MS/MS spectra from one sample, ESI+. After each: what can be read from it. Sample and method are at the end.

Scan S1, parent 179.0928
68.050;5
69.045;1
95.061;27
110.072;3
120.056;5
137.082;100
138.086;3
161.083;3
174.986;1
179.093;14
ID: Ion C8H11N4O+, likely [M+H]+ of C8H10N4O; structure open. RT 588 s.
Annotated peaks: 68.050 = C4H6N+; 95.061 = C5H7N2+; 120.056 = C6H6N3+; 137.082 = C6H9N4+; 179.093 = C8H11N4O+ precursor

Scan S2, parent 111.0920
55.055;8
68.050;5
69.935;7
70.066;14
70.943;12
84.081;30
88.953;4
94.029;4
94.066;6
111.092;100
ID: Composition C6H11N2+; not identified further. RT 607 s.
Annotated peaks: 55.055 = C4H7+; 68.050 = C4H6N+; 70.066 = C4H8N+; 84.081 = C5H10N+; 94.066 = C6H8N+; 111.092 = C6H11N2+ precursor

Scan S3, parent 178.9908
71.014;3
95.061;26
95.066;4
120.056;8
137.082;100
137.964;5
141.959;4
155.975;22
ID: No confident match or formula. RT 619 s.

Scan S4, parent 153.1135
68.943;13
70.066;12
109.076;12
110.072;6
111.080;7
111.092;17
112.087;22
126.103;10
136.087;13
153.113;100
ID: Composition C7H13N4+; not identified further. RT 626 s.
Annotated peaks: 70.066 = C4H8N+; 109.076 = C6H9N2+; 110.072 = C5H8N3+; 111.092 = C6H11N2+; 112.087 = C5H10N3+; 126.103 = C6H12N3+; 136.087 = C7H10N3+; 153.113 = C7H13N4+ precursor

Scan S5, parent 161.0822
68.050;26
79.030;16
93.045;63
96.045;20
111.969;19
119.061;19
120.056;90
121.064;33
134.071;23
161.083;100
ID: Composition C8H9N4+; not identified further. RT 632 s.
Annotated peaks: 68.050 = C4H6N+; 79.030 = C4H3N2+; 93.045 = C5H5N2+; 119.061 = C7H7N2+; 120.056 = C6H6N3+; 134.071 = C7H8N3+; 161.083 = C8H9N4+ precursor

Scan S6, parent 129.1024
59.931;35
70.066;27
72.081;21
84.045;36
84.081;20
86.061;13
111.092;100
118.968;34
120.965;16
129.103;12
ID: Ion C6H13N2O+, likely [M+H]+ of C6H12N2O; structure open. RT 637 s.
Annotated peaks: 70.066 = C4H8N+; 72.081 = C4H10N+; 84.045 = C4H6NO+; 84.081 = C5H10N+; 86.061 = C4H8NO+; 111.092 = C6H11N2+; 129.103 = C6H13N2O+ precursor

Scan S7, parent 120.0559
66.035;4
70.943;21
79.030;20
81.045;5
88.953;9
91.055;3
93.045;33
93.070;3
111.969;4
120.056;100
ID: Composition C6H6N3+; not identified further. RT 638 s.
Annotated peaks: 66.035 = C4H4N+; 79.030 = C4H3N2+; 81.045 = C4H5N2+; 93.045 = C5H5N2+; 120.056 = C6H6N3+ precursor

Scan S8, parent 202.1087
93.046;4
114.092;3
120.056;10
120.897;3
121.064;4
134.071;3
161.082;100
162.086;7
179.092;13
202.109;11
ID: Composition C10H12N5+; not identified further. RT 638 s.
Annotated peaks: 120.056 = C6H6N3+; 161.082 = C8H9N4+; 202.109 = C10H12N5+ precursor

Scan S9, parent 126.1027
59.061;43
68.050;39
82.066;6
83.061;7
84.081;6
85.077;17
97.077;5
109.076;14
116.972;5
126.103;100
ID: Composition C6H12N3+; not identified further. RT 645 s.
Annotated peaks: 59.061 = C2H7N2+; 68.050 = C4H6N+; 82.066 = C5H8N+; 83.061 = C4H7N2+; 84.081 = C5H10N+; 85.077 = C4H9N2+; 97.077 = C5H9N2+; 109.076 = C6H9N2+; 126.103 = C6H12N3+ precursor

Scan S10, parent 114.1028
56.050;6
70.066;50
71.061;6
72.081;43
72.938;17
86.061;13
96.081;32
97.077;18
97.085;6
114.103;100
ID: Composition C5H12N3+; not identified further. RT 646 s.
Annotated peaks: 56.050 = C3H6N+; 70.066 = C4H8N+; 71.061 = C3H7N2+; 72.081 = C4H10N+; 97.077 = C5H9N2+; 114.103 = C5H12N3+ precursor

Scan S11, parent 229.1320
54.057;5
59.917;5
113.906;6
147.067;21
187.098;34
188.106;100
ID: Not annotated. RT 651 s.

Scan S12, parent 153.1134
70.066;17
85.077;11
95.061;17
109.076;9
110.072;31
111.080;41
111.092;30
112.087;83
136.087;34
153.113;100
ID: Composition C7H13N4+; not identified further. RT 656 s.
Annotated peaks: 70.066 = C4H8N+; 85.077 = C4H9N2+; 95.061 = C5H7N2+; 109.076 = C6H9N2+; 110.072 = C5H8N3+; 111.092 = C6H11N2+; 112.087 = C5H10N3+; 136.087 = C7H10N3+; 153.113 = C7H13N4+ precursor

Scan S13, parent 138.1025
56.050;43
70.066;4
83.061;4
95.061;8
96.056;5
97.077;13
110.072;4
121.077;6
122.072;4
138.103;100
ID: Composition C7H12N3+; not identified further. RT 657 s.
Annotated peaks: 56.050 = C3H6N+; 70.066 = C4H8N+; 83.061 = C4H7N2+; 95.061 = C5H7N2+; 96.056 = C4H6N3+; 97.077 = C5H9N2+; 110.072 = C5H8N3+; 121.077 = C7H9N2+; 122.072 = C6H8N3+; 138.103 = C7H12N3+ precursor

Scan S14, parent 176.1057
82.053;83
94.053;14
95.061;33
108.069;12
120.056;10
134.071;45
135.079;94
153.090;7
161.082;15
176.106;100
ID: No confident match or formula. RT 659 s.

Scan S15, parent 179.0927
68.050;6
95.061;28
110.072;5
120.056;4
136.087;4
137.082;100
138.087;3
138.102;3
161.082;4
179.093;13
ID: Ion C8H11N4O+, likely [M+H]+ of C8H10N4O; structure open. RT 660 s.
Annotated peaks: 68.050 = C4H6N+; 95.061 = C5H7N2+; 110.072 = C5H8N3+; 120.056 = C6H6N3+; 136.087 = C7H10N3+; 137.082 = C6H9N4+; 179.093 = C8H11N4O+ precursor

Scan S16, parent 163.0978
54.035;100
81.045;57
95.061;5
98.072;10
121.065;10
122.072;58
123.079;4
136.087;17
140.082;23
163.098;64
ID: Composition C8H11N4+; not identified further. RT 663 s.
Annotated peaks: 54.035 = C3H4N+; 81.045 = C4H5N2+; 95.061 = C5H7N2+; 98.072 = C4H8N3+; 122.072 = C6H8N3+; 136.087 = C7H10N3+; 163.098 = C8H11N4+ precursor

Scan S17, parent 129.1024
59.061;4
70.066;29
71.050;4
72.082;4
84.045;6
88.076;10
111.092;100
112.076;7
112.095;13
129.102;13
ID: Ion C6H13N2O+, likely [M+H]+ of C6H12N2O; structure open. RT 667 s.
Annotated peaks: 70.066 = C4H8N+; 84.045 = C4H6NO+; 88.076 = C4H10NO+; 111.092 = C6H11N2+; 112.076 = C6H10NO+; 129.102 = C6H13N2O+ precursor

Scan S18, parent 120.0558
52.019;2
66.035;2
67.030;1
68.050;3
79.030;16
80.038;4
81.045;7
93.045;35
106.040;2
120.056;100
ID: Composition C6H6N3+; not identified further. RT 668 s.
Annotated peaks: 52.019 = C3H2N+; 66.035 = C4H4N+; 79.030 = C4H3N2+; 81.045 = C4H5N2+; 93.045 = C5H5N2+; 106.040 = C5H4N3+; 120.056 = C6H6N3+ precursor

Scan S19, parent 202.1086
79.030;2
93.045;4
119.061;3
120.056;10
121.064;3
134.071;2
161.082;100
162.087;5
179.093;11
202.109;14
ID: Composition C10H12N5+; not identified further. RT 668 s.
Annotated peaks: 120.056 = C6H6N3+; 161.082 = C8H9N4+; 202.109 = C10H12N5+ precursor

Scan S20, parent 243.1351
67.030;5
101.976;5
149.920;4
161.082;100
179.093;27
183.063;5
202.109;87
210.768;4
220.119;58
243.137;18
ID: Composition C12H15N6+; not identified further. Another ion of the same compound would help confirm this. RT 670 s.
Annotated peaks: 67.030 = C3H3N2+; 161.082 = C8H9N4+; 202.109 = C10H12N5+; 243.137 = C12H15N6+ precursor

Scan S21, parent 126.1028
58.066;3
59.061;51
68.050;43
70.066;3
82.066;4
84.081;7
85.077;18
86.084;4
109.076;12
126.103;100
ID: Composition C6H12N3+; not identified further. RT 676 s.
Annotated peaks: 58.066 = C3H8N+; 59.061 = C2H7N2+; 68.050 = C4H6N+; 70.066 = C4H8N+; 82.066 = C5H8N+; 84.081 = C5H10N+; 85.077 = C4H9N2+; 109.076 = C6H9N2+; 126.103 = C6H12N3+ precursor

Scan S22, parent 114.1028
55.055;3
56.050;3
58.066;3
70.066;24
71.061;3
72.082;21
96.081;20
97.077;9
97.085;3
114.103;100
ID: Composition C5H12N3+; not identified further. RT 677 s.
Annotated peaks: 55.055 = C4H7+; 56.050 = C3H6N+; 58.066 = C3H8N+; 70.066 = C4H8N+; 71.061 = C3H7N2+; 72.082 = C4H10N+; 97.077 = C5H9N2+; 114.103 = C5H12N3+ precursor

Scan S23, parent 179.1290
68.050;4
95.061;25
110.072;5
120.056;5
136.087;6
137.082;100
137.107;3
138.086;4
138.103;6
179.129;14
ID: Composition C9H15N4+; not identified further. RT 684 s.
Annotated peaks: 68.050 = C4H6N+; 95.061 = C5H7N2+; 110.072 = C5H8N3+; 120.056 = C6H6N3+; 136.087 = C7H10N3+; 137.082 = C6H9N4+; 138.103 = C7H12N3+; 179.129 = C9H15N4+ precursor

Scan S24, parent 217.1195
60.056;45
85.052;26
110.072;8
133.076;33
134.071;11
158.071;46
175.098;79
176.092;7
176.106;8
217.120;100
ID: Ion C10H13N6+, likely [M+H]+ of C10H12N6; structure open. RT 684 s.
Annotated peaks: 110.072 = C5H8N3+; 133.076 = C8H9N2+; 134.071 = C7H8N3+; 158.071 = C9H8N3+; 175.098 = C9H11N4+; 176.092 = C8H10N5+; 217.120 = C10H13N6+ precursor

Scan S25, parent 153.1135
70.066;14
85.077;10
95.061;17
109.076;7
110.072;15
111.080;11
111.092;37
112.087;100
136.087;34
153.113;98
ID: Composition C7H13N4+; not identified further. RT 686 s.
Annotated peaks: 70.066 = C4H8N+; 85.077 = C4H9N2+; 95.061 = C5H7N2+; 109.076 = C6H9N2+; 110.072 = C5H8N3+; 111.092 = C6H11N2+; 112.087 = C5H10N3+; 136.087 = C7H10N3+; 153.113 = C7H13N4+ precursor

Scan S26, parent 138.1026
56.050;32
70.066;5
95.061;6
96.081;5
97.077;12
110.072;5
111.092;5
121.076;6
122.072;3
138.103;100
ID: Composition C7H12N3+; not identified further. RT 687 s.
Annotated peaks: 56.050 = C3H6N+; 70.066 = C4H8N+; 95.061 = C5H7N2+; 96.081 = C6H10N+; 97.077 = C5H9N2+; 110.072 = C5H8N3+; 111.092 = C6H11N2+; 121.076 = C7H9N2+; 122.072 = C6H8N3+; 138.103 = C7H12N3+ precursor

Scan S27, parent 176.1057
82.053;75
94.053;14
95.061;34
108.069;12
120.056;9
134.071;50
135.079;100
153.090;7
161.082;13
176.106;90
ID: No confident match or formula. RT 689 s.

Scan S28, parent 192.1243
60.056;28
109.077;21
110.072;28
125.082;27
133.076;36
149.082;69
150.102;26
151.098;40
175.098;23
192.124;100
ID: Composition C9H14N5+; not identified further. RT 690 s.
Annotated peaks: 109.077 = C6H9N2+; 110.072 = C5H8N3+; 125.082 = C5H9N4+; 133.076 = C8H9N2+; 149.082 = C7H9N4+; 150.102 = C8H12N3+; 151.098 = C7H11N4+; 175.098 = C9H11N4+; 192.124 = C9H14N5+ precursor

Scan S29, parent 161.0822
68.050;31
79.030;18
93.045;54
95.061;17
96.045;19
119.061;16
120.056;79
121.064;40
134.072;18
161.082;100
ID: Composition C8H9N4+; not identified further. RT 694 s.
Annotated peaks: 68.050 = C4H6N+; 79.030 = C4H3N2+; 93.045 = C5H5N2+; 95.061 = C5H7N2+; 119.061 = C7H7N2+; 120.056 = C6H6N3+; 134.072 = C7H8N3+; 161.082 = C8H9N4+ precursor

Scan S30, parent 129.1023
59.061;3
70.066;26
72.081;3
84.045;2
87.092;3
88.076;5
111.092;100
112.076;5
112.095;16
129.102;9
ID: Ion C6H13N2O+, likely [M+H]+ of C6H12N2O; structure open. RT 698 s.
Annotated peaks: 70.066 = C4H8N+; 88.076 = C4H10NO+; 111.092 = C6H11N2+; 112.076 = C6H10NO+; 129.102 = C6H13N2O+ precursor

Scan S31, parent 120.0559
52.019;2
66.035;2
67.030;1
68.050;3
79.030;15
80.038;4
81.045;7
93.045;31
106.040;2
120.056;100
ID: Composition C6H6N3+; not identified further. RT 698 s.
Annotated peaks: 52.019 = C3H2N+; 66.035 = C4H4N+; 79.030 = C4H3N2+; 81.045 = C4H5N2+; 93.045 = C5H5N2+; 106.040 = C5H4N3+; 120.056 = C6H6N3+ precursor

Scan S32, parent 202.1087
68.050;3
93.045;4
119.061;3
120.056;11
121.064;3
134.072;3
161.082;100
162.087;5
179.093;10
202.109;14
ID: Composition C10H12N5+; not identified further. RT 699 s.
Annotated peaks: 93.045 = C5H5N2+; 120.056 = C6H6N3+; 161.082 = C8H9N4+; 202.109 = C10H12N5+ precursor

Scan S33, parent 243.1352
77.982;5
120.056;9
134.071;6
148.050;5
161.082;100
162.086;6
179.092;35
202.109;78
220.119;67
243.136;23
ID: Composition C12H15N6+; not identified further. Another ion of the same compound would help confirm this. RT 700 s.
Annotated peaks: 120.056 = C6H6N3+; 134.071 = C7H8N3+; 161.082 = C8H9N4+; 202.109 = C10H12N5+; 243.136 = C12H15N6+ precursor

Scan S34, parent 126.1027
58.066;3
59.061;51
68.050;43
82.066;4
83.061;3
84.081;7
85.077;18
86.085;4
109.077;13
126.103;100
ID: Composition C6H12N3+; not identified further. RT 706 s.
Annotated peaks: 58.066 = C3H8N+; 59.061 = C2H7N2+; 68.050 = C4H6N+; 82.066 = C5H8N+; 83.061 = C4H7N2+; 84.081 = C5H10N+; 85.077 = C4H9N2+; 109.077 = C6H9N2+; 126.103 = C6H12N3+ precursor

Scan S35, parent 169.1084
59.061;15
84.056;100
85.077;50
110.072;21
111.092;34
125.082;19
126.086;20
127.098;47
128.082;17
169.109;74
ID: Composition C7H13N4O+; not identified further. RT 710 s.
Annotated peaks: 59.061 = C2H7N2+; 84.056 = C3H6N3+; 85.077 = C4H9N2+; 110.072 = C5H8N3+; 111.092 = C6H11N2+; 125.082 = C5H9N4+; 127.098 = C5H11N4+; 128.082 = C5H10N3O+; 169.109 = C7H13N4O+ precursor

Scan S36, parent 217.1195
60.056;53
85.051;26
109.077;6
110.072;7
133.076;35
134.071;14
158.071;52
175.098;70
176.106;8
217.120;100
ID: Ion C10H13N6+, likely [M+H]+ of C10H12N6; structure open. RT 714 s.
Annotated peaks: 109.077 = C6H9N2+; 110.072 = C5H8N3+; 133.076 = C8H9N2+; 134.071 = C7H8N3+; 158.071 = C9H8N3+; 175.098 = C9H11N4+; 217.120 = C10H13N6+ precursor

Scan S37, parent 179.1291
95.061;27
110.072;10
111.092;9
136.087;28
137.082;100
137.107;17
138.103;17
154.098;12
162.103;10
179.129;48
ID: Composition C9H15N4+; not identified further. RT 716 s.
Annotated peaks: 95.061 = C5H7N2+; 110.072 = C5H8N3+; 111.092 = C6H11N2+; 136.087 = C7H10N3+; 137.082 = C6H9N4+; 137.107 = C8H13N2+; 138.103 = C7H12N3+; 162.103 = C9H12N3+; 179.129 = C9H15N4+ precursor

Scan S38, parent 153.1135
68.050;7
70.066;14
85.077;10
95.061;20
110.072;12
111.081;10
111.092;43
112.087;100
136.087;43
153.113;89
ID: Composition C7H13N4+; not identified further. RT 716 s.
Annotated peaks: 68.050 = C4H6N+; 70.066 = C4H8N+; 85.077 = C4H9N2+; 95.061 = C5H7N2+; 110.072 = C5H8N3+; 111.092 = C6H11N2+; 112.087 = C5H10N3+; 136.087 = C7H10N3+; 153.113 = C7H13N4+ precursor

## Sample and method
Acquired on: Q Exactive
Sample metadata: run type: blank
Project: samples run for paper
